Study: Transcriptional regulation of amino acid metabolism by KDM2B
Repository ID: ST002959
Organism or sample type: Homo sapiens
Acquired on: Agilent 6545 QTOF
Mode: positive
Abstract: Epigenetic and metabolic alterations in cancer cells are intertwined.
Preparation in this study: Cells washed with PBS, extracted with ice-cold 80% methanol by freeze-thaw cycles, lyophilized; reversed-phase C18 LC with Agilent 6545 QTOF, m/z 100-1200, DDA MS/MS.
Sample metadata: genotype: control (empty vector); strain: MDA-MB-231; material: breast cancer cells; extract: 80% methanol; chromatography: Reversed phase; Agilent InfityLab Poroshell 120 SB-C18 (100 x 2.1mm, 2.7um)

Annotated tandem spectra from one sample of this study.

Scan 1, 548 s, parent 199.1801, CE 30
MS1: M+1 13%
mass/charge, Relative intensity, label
199.181, 100, C11H23N2O+ (precursor)
182.155, 8, C11H20NO+
180.175, 3, 
163.149, 4, 
153.090, 4, 
152.971, 8, 
139.076, 5, 
134.958, 3, 
125.097, 3, 
123.080, 4, 
121.101, 8, C9H13+
111.118, 20, C8H15+
109.101, 4, C8H13+
107.086, 5, C8H11+
106.964, 7, 
100.076, 14, C5H10NO+
95.086, 4, C7H11+
93.071, 3, 
85.065, 3, 
83.086, 9, C6H11+
81.071, 6, C6H9+
74.097, 38, C4H12N+
73.040, 85, C2H5N2O+
72.045, 5, C3H6NO+
71.050, 3, 
69.071, 25, C5H9+
58.066, 7, C3H8N+
57.071, 5, C4H9+
Result: Ion C11H23N2O+, likely [M+H]+ of C11H22N2O; structure open. Confidence 0.90.
Candidates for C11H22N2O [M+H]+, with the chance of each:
- 3-cyclohexyl-1,1-diethylurea, CCN(CC)C(=O)NC1CCCCC1 0.10
- other 0.90

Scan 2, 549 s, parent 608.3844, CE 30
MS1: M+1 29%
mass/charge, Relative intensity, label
177.111, 9, 
133.087, 53, C6H13O3+
131.071, 2, 
89.061, 100, C4H9O2+
87.044, 10, C4H7O2+
Result: Level 3: C26H54O14 | [M+NH4]+ | HO-PEG13-OH or isomer | OCCOCCOCCOCCOCCOCCOCCOCCOCCOCCOCCOCCOCCO

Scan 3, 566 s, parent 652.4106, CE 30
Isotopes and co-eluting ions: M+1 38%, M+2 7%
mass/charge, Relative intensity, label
177.113, 9, C8H17O4+
133.087, 53, C6H13O3+
131.071, 4, C6H11O3+
117.092, 2, C6H13O2+
90.064, 2, 
89.061, 100, C4H9O2+
87.045, 11, C4H7O2+
70.040, 8, 
Result: Level 3: C28H58O15 | [M+NH4]+ | HO-PEG14-OH or isomer | O(CCOCCOCCO)CCOCCOCCOCCOCCOCCOCCOCCOCCOCCOCCO

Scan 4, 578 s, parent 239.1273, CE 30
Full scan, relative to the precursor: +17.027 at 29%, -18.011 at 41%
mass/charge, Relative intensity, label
224.927, 33, 
221.117, 19, C13H17O3+
216.921, 15, 
193.137, 17, 
181.087, 28, C10H13O3+
179.106, 53, 
175.112, 18, C12H15O+
163.075, 100, C10H11O2+
161.097, 26, C11H13O+
133.101, 50, C10H13+
123.080, 30, C8H11O+
121.101, 27, C9H13+
119.087, 22, C9H11+
111.044, 25, C6H7O2+
109.101, 21, C8H13+
105.034, 91, C7H5O+
101.060, 19, C5H9O2+
98.097, 26, 
97.065, 17, C6H9O+
95.086, 41, C7H11+
93.071, 17, C7H9+
89.061, 67, C4H9O2+
81.071, 16, C6H9+
76.998, 16, 
67.055, 17, C5H7+
59.050, 64, C3H7O+
58.066, 50, 
57.071, 37, C4H9+
Result: Ion C13H19O4+, likely [M+H]+ of C13H18O4; structure open. Confidence 0.98.

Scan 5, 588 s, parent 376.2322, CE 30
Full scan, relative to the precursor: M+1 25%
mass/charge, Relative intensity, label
199.098, 36, 
179.106, 17, 
169.087, 22, C9H13O3+
165.091, 18, C10H13O2+
157.087, 22, C8H13O3+
153.092, 20, C9H13O2+
137.097, 40, C9H13O+
125.061, 17, C7H9O2+
123.080, 50, C8H11O+
115.075, 49, C6H11O2+
113.060, 50, C6H9O2+
111.081, 20, C7H11O+
109.065, 17, C7H9O+
101.060, 47, C5H9O2+
99.044, 40, C5H7O2+
97.065, 100, C6H9O+
95.086, 24, C7H11+
88.077, 73, 
Result: Ion formula C18H34NO7+; adduct and structure open. Confidence 0.96.

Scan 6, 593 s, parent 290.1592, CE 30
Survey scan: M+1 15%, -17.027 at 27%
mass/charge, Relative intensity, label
276.942, 6, 
262.827, 10, 
253.881, 30, 
241.108, 25, C12H17O5+
213.112, 6, 
209.118, 6, C12H17O3+
205.170, 31, 
199.098, 17, 
195.102, 9, C11H15O3+
191.181, 6, 
181.087, 11, C10H13O3+
171.103, 100, C9H15O3+
169.087, 19, C9H13O3+
167.107, 9, C10H15O2+
153.092, 10, C9H13O2+
135.082, 8, C9H11O+
127.076, 7, C7H11O2+
125.060, 8, C7H9O2+
124.123, 5, 
120.089, 11, 
119.085, 13, C9H11+
113.060, 10, C6H9O2+
111.044, 13, C6H7O2+
101.060, 8, C5H9O2+
88.076, 7, 
74.009, 6, 
58.066, 8, 
57.071, 8, C4H9+
Result: Ion C13H24NO6+, likely [M+NH4]+ of C13H20O6; structure open. Confidence 0.94.

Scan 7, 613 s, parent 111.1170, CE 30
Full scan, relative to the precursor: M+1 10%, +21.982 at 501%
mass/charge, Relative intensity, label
93.070, 3, 
83.086, 5, C6H11+
70.074, 2, 
69.071, 100, C5H9+
68.058, 2, 
67.055, 4, 
55.055, 23, C4H7+
Result: Ion formula C8H15+; adduct and structure open. Confidence 1.00.

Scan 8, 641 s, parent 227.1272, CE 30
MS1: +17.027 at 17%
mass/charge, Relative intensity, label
227.128, 83, C12H19O4+ (precursor)
184.098, 25, 
181.123, 59, C11H17O2+
169.087, 28, C9H13O3+
163.113, 87, C11H15O+
153.128, 21, C10H17O+
149.096, 33, C10H13O+
145.101, 21, C11H13+
139.111, 33, C9H15O+
135.117, 55, C10H15+
125.060, 37, C7H9O2+
123.080, 73, C8H11O+
121.101, 100, C9H13+
111.044, 35, C6H7O2+
109.101, 49, C8H13+
107.086, 40, C8H11+
99.044, 74, C5H7O2+
97.065, 28, C6H9O+
95.086, 58, C7H11+
93.071, 20, C7H9+
90.977, 79, 
85.065, 22, C5H9O+
83.086, 92, C6H11+
81.071, 29, C6H9+
71.086, 24, C5H11+
69.071, 34, C5H9+
58.066, 22, 
57.071, 20, C4H9+
Result: Ion formula C12H19O4+; adduct and structure open. May be an in-source fragment. Confidence 1.00.

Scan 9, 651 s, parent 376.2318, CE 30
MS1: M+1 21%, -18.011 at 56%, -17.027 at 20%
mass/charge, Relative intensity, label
272.750, 16, 
257.177, 100, C14H25O4+
198.816, 15, 
169.087, 28, C9H13O3+
137.097, 16, C9H13O+
123.082, 17, C8H11O+
121.855, 14, 
115.075, 23, C6H11O2+
113.060, 25, C6H9O2+
111.081, 16, C7H11O+
101.060, 18, C5H9O2+
99.044, 36, C5H7O2+
97.065, 23, C6H9O+
95.086, 24, C7H11+
88.076, 22, 
51.935, 17, 
Result: Ion formula C18H34NO7+; adduct and structure open. Confidence 0.91.

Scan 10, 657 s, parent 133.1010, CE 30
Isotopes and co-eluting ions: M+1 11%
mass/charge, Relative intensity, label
133.101, 78, C10H13+ (precursor)
118.943, 11, 
106.074, 6, 
105.071, 100, C8H9+
104.963, 19, 
102.948, 4, 
93.071, 9, C7H9+
91.055, 3, 
90.948, 5, 
88.969, 12, 
88.022, 8, 
86.953, 7, 
74.953, 11, 
72.938, 6, 
56.943, 19, 
Result: Ion formula C10H13+; adduct and structure open. Confidence 0.99.

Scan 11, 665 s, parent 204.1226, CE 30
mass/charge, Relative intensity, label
176.145, 7, 
169.085, 7, 
167.971, 7, 
161.097, 6, 
149.961, 26, 
149.025, 6, 
147.118, 4, 
146.962, 25, 
141.128, 5, 
139.963, 4, 
139.111, 5, 
138.055, 10, 
131.929, 6, 
131.071, 33, C6H11O3+
128.951, 75, 
126.055, 7, 
123.946, 5, 
123.117, 8, 
121.102, 4, 
113.964, 10, 
113.060, 100, C6H9O2+
109.066, 7, C7H9O+
107.086, 5, C8H11+
105.935, 11, 
89.941, 6, 
83.086, 5, C6H11+
81.071, 5, C6H9+
58.066, 5, 
Result: Ion C9H18NO4+, likely [M+NH4]+ of C9H14O4; structure open. Confidence 0.94.

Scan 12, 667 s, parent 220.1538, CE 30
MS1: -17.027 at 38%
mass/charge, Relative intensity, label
206.893, 6, 
203.128, 100, C10H19O4+
185.117, 24, 
176.143, 9, 
175.149, 6, 
167.107, 6, C10H15O2+
161.097, 8, 
157.123, 7, C9H17O2+
149.096, 4, 
142.996, 4, 
142.004, 12, 
141.001, 35, 
139.111, 47, C9H15O+
137.107, 17, 
129.128, 5, C8H17O+
121.101, 18, C9H13+
119.085, 4, 
111.118, 5, C8H15+
109.066, 3, 
105.045, 8, 
97.065, 4, C6H9O+
95.049, 6, C6H7O+
83.086, 5, C6H11+
81.071, 9, C6H9+
73.065, 14, C4H9O+
58.066, 11, 
57.071, 4, C4H9+
53.039, 15, C4H5+
Result: Ion C10H22NO4+, likely [M+NH4]+ of C10H18O4; structure open. Confidence 0.98.
Candidates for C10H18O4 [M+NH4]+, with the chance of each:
- Sebacic acid, O=C(O)CCCCCCCCC(=O)O 0.06
- other 0.94

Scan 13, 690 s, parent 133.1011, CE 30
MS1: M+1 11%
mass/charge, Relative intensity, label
133.101, 72, C10H13+ (precursor)
118.943, 9, 
106.074, 5, 
105.071, 100, C8H9+
104.963, 12, 
102.948, 2, 
93.071, 11, C7H9+
90.948, 4, 
88.969, 11, 
88.022, 6, 
86.954, 6, 
74.954, 9, 
72.938, 4, 
56.943, 15, 
Result: Ion formula C10H13+; adduct and structure open. Confidence 0.99.

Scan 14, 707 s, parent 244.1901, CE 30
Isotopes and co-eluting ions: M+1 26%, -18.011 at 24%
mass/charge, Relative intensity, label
229.926, 6, 
226.180, 11, 
212.164, 100, C12H22NO2+
209.155, 4, C13H21O2+
197.939, 7, 
195.138, 6, C12H19O2+
194.154, 7, C12H20NO+
184.170, 5, C11H22NO+
183.176, 5, C12H23O+
177.127, 6, 
167.143, 19, C11H19O+
166.160, 16, C11H20N+
159.118, 6, C12H15+
151.922, 14, 
149.132, 30, 
123.118, 4, C9H15+
121.101, 6, C9H13+
111.081, 6, C7H11O+
109.101, 10, C8H13+
107.086, 7, C8H11+
97.065, 5, C6H9O+
95.086, 8, C7H11+
93.071, 5, C7H9+
83.086, 10, C6H11+
81.071, 8, C6H9+
74.097, 9, C4H12N+
58.066, 6, C3H8N+
57.071, 6, C4H9+
Result: Ion C13H26NO3+, likely [M+H]+ of C13H25NO3; structure open. Class: Fatty Acyls. Confidence 0.96.

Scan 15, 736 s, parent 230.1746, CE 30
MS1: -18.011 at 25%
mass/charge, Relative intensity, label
230.178, 18, C12H24NO3+ (precursor)
216.918, 11, 
212.165, 61, C12H22NO2+
198.150, 100, C11H20NO2+
188.925, 42, 
180.138, 9, C11H18NO+
170.914, 20, 
170.154, 11, 
163.113, 18, C11H15O+
153.128, 66, C10H17O+
152.144, 12, C10H18N+
151.922, 8, 
145.101, 9, C11H13+
135.118, 68, C10H15+
121.101, 14, C9H13+
111.118, 10, C8H15+
107.086, 14, C8H11+
97.065, 14, C6H9O+
95.086, 19, C7H11+
88.076, 11, 
85.065, 10, C5H9O+
83.086, 10, C6H11+
81.071, 12, C6H9+
73.040, 9, 
71.050, 10, C4H7O+
69.071, 14, C5H9+
58.066, 10, 
57.071, 9, C4H9+
Result: Ion formula C12H24NO3+; adduct and structure open. Confidence 1.00.

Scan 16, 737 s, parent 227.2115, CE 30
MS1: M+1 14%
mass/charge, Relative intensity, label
227.213, 75, C13H27N2O+ (precursor)
210.186, 4, C13H24NO+
184.205, 4, 
111.118, 4, 
97.102, 4, C7H13+
83.086, 3, 
73.040, 100, C2H5N2O+
71.086, 2, 
69.071, 3, 
61.041, 9, 
Result: Ion C13H27N2O+, likely [M+H]+ of C13H26N2O; structure open. Confidence 0.70.

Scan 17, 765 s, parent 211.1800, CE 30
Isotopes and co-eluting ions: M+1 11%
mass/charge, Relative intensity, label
211.180, 100, C12H23N2O+ (precursor)
194.154, 1, C12H20NO+
193.121, 2, 
175.149, 2, 
168.175, 1, C11H22N+
165.127, 1, C11H17O+
151.149, 10, C11H19+
141.102, 6, C7H13N2O+
137.097, 1, C9H13O+
135.118, 3, C10H15+
133.101, 2, C10H13+
123.117, 2, C9H15+
113.072, 3, C5H9N2O+
109.102, 7, C8H13+
107.086, 2, C8H11+
101.072, 2, C4H9N2O+
98.097, 4, C6H12N+
97.102, 1, C7H13+
95.086, 12, C7H11+
85.065, 1, C5H9O+
83.086, 2, C6H11+
81.071, 3, C6H9+
73.040, 21, C2H5N2O+
70.955, 2, 
70.066, 2, C4H8N+
69.071, 2, C5H9+
58.066, 3, C3H8N+
57.071, 4, C4H9+
Result: Ion C12H23N2O+, likely [M+H]+ of C12H22N2O; structure open. Confidence 0.90.

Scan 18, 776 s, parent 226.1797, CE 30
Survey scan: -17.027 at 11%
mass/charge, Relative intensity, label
226.180, 100, C13H24NO2+ (precursor)
211.940, 7, 
208.170, 9, C13H22NO+
207.175, 6, 
198.185, 17, C12H24NO+
195.115, 7, 
193.931, 9, 
181.158, 17, C12H21O+
180.175, 87, C12H22N+
173.133, 11, C13H17+
163.149, 49, C12H19+
135.117, 6, C10H15+
125.097, 7, C8H13O+
124.112, 7, C8H14N+
121.101, 15, C9H13+
114.091, 8, C6H12NO+
111.081, 8, C7H11O+
109.101, 8, C8H13+
107.086, 16, C8H11+
100.076, 6, C5H10NO+
97.102, 18, C7H13+
95.087, 24, C7H11+
93.070, 9, C7H9+
83.086, 25, C6H11+
81.071, 27, C6H9+
69.071, 7, C5H9+
67.055, 7, C5H7+
57.071, 9, C4H9+
Result: Ion formula C13H24NO2+; adduct and structure open. Confidence 1.00.

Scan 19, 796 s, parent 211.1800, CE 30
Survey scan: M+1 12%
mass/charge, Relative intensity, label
211.180, 100, C12H23N2O+ (precursor)
194.154, 2, 
175.149, 3, 
168.175, 25, C11H22N+
166.158, 3, 
155.119, 2, 
152.152, 4, 
151.149, 64, C11H19+
149.134, 3, C11H17+
141.102, 13, C7H13N2O+
135.116, 3, C10H15+
127.087, 26, C6H11N2O+
123.117, 3, C9H15+
121.101, 3, 
109.101, 26, C8H13+
107.086, 3, C8H11+
99.044, 2, 
98.097, 3, C6H12N+
95.086, 18, C7H11+
84.081, 3, 
83.086, 5, C6H11+
81.071, 5, C6H9+
73.040, 15, C2H5N2O+
71.086, 3, C5H11+
69.071, 4, C5H9+
61.041, 4, 
58.066, 3, C3H8N+
57.071, 4, C4H9+
Result: Ion formula C12H23N2O+; adduct and structure open. Confidence 0.97.

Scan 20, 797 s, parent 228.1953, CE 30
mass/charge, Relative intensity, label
210.186, 9, C13H24NO+
193.159, 26, C13H21O+
175.149, 70, C13H19+
151.149, 20, C11H19+
149.132, 8, C11H17+
147.118, 11, C11H15+
137.097, 9, 
135.118, 18, C10H15+
133.101, 21, C10H13+
123.080, 14, C8H11O+
121.101, 12, C9H13+
119.085, 19, C9H11+
111.081, 20, C7H11O+
109.102, 63, C8H13+
107.086, 19, C8H11+
99.081, 9, C6H11O+
97.102, 43, C7H13+
95.086, 100, C7H11+
93.071, 13, C7H9+
85.065, 8, C5H9O+
83.086, 53, C6H11+
81.071, 43, C6H9+
73.040, 32, 
71.050, 11, C4H7O+
69.071, 34, C5H9+
67.055, 25, C5H7+
57.071, 12, C4H9+
55.055, 18, C4H7+
Result: Ion formula C13H26NO2+; adduct and structure open. Class: Fatty Acyls. Confidence 1.00.

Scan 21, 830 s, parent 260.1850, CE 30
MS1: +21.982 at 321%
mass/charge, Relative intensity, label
242.195, 67, 
214.145, 11, C11H20NO3+
203.938, 10, 
197.154, 10, C12H21O2+
172.111, 9, 
161.134, 12, C12H17+
151.149, 100, C11H19+
113.060, 11, C6H9O2+
109.101, 58, C8H13+
101.060, 35, C5H9O2+
97.102, 22, C7H13+
95.086, 70, C7H11+
83.086, 40, C6H11+
81.070, 17, C6H9+
79.917, 8, 
73.066, 10, C4H9O+
71.086, 11, C5H11+
70.940, 27, 
69.071, 39, C5H9+
57.071, 41, C4H9+
Result: Ion formula C13H26NO4+; adduct and structure open. Confidence 1.00.

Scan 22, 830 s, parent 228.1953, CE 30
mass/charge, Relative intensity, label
193.160, 20, C13H21O+
191.179, 16, 
175.149, 44, C13H19+
153.126, 22, 
151.148, 41, 
149.133, 48, C11H17+
147.116, 14, 
136.121, 13, 
135.116, 64, 
133.101, 14, C10H13+
123.117, 32, C9H15+
121.101, 22, C9H13+
111.081, 15, C7H11O+
109.102, 77, C8H13+
107.086, 24, C8H11+
97.102, 38, C7H13+
95.086, 100, C7H11+
93.071, 31, C7H9+
85.065, 17, C5H9O+
83.086, 57, C6H11+
81.071, 48, C6H9+
79.055, 13, C6H7+
73.040, 44, 
71.086, 15, C5H11+
69.071, 43, C5H9+
67.055, 20, C5H7+
57.071, 20, C4H9+
55.055, 16, C4H7+
Result: Ion C13H26NO2+, likely [M+NH4]+ of C13H22O2; structure open. Confidence 0.98.
